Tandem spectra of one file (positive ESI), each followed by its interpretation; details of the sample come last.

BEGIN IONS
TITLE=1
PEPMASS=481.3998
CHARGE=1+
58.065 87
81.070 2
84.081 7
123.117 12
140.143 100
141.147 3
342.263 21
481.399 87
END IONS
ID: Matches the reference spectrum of Bis(2,2,6,6-tetramethyl-4-piperidyl)sebacate. Formula C28H52N2O4, ion [M+H]+, structure CC1(C)CC(OC(=O)CCCCCCCCC(=O)OC2CC(C)(C)NC(C)(C)C2)CC(C)(C)N1. Compound class: Lipids and lipid-like molecules / Fatty Acyls. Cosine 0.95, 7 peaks. Eluted at 3.9 min.
Peak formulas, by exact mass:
  481.399: precursor
  342.263: C19H36NO4+
  140.143: C9H18N+
  123.117: C9H15+
  84.081: C5H10N+ tetrahydropyridinium (piperidine type)
  81.070: C6H9+
  58.065: C3H8N+

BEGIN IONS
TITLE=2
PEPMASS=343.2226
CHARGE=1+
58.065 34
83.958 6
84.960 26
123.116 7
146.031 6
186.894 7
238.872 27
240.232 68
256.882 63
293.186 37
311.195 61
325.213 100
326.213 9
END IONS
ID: Likely formula C17H30N2O5 ([M+H]+, ion C17H31N2O5+). Eluted at 5.6 min.
Peak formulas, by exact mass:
  325.213: C17H29N2O4+
  293.186: C16H25N2O3+
  240.232: C15H30NO+
  123.116: C9H15+
  58.065: C3H8N+
Candidates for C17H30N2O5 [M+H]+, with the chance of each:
  CCCCC12CN3CC(C)(CN(C1)C3C(O)C(O)C(O)CO)C2=O 0.40
  other 0.60

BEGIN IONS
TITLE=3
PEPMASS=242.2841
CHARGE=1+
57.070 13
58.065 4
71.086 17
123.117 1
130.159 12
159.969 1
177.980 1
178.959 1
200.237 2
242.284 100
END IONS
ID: Composition C16H36N+; not identified further. Eluted at 5.7 min.
Peak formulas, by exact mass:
  242.284: precursor
  200.237: C13H30N+
  130.159: C8H20N+
  71.086: C5H11+
  58.065: C3H8N+
  57.070: C4H9+

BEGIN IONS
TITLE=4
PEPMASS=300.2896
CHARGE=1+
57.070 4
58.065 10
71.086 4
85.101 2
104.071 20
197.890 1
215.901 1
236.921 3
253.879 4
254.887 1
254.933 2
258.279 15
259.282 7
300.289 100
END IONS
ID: Composition C18H38NO2+; not identified further. Eluted at 6.5 min.
Peak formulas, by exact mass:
  300.289: precursor
  258.279: C16H36NO+
  104.071: C4H10NO2+
  85.101: C6H13+
  71.086: C5H11+
  58.065: C3H8N+
  57.070: C4H9+

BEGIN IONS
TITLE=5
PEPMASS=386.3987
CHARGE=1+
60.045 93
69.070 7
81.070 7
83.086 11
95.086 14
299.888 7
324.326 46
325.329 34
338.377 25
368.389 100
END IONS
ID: Likely formula C24H51NO2 ([M+H]+, ion C24H52NO2+). Eluted at 8.1 min.
Peak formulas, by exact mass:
  368.389: C24H50NO+
  338.377: C23H48N+
  324.326: C21H42NO+
  95.086: C7H11+
  83.086: C6H11+
  81.070: C6H9+
  69.070: C5H9+
  60.045: C2H6NO+

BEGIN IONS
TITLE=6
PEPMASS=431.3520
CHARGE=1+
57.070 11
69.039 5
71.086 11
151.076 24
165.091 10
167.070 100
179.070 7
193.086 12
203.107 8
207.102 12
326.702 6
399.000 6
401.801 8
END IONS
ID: Formula only (level 4): ion C28H47O3+; adduct uncertain. Eluted at 8.4 min.
Peak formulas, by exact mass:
  207.102: C12H15O3+
  203.107: C13H15O2+
  193.086: C11H13O3+
  179.070: C10H11O3+
  167.070: C9H11O3+
  165.091: C10H13O2+
  151.076: C9H11O2+
  71.086: C5H11+
  57.070: C4H9+

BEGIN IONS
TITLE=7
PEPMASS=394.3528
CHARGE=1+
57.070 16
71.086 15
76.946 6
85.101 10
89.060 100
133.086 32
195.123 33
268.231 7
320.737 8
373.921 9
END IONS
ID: Likely formula C21H44O5 ([M+NH4]+, ion C21H48NO5+). Likely class: Organooxygen compounds. Eluted at 8.5 min.
Peak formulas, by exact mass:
  195.123: C8H19O5+
  85.101: C6H13+
  71.086: C5H11+
  57.070: C4H9+
Candidates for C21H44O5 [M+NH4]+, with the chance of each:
  2-[2-[2-(2-tridecoxyethoxy)ethoxy]ethoxy]ethanol, CCCCCCCCCCCCCOCCOCCOCCOCCO 0.30
  2-[2-[2-[2-(11-methyldodecoxy)ethoxy]ethoxy]ethoxy]ethanol, CC(C)CCCCCCCCCCOCCOCCOCCOCCO 0.05
  other 0.65

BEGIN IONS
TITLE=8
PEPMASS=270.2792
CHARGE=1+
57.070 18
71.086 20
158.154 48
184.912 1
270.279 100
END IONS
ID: Likely formula C17H35NO ([M+H]+, ion C17H36NO+). Eluted at 8.8 min.
Peak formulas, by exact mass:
  270.279: precursor
  158.154: C9H20NO+
  71.086: C5H11+
  57.070: C4H9+
Candidates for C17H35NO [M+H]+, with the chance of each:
  N,N-bis(2-ethylhexyl)formamide, CCCCC(CC)CN(C=O)CC(CC)CCCC 0.28
  N,N-dioctylformamide, CCCCCCCCN(C=O)CCCCCCCC 0.06
  N-octylnonanamide, CCCCCCCCNC(=O)CCCCCCCC 0.04
  other 0.62

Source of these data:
MS platform: Q Exactive
Study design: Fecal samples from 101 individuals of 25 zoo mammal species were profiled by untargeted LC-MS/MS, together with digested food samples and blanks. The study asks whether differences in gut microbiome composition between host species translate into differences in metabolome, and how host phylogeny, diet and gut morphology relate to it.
Run type: blank
Method: LC-MS/MS, Q Exactive, DDA
Study: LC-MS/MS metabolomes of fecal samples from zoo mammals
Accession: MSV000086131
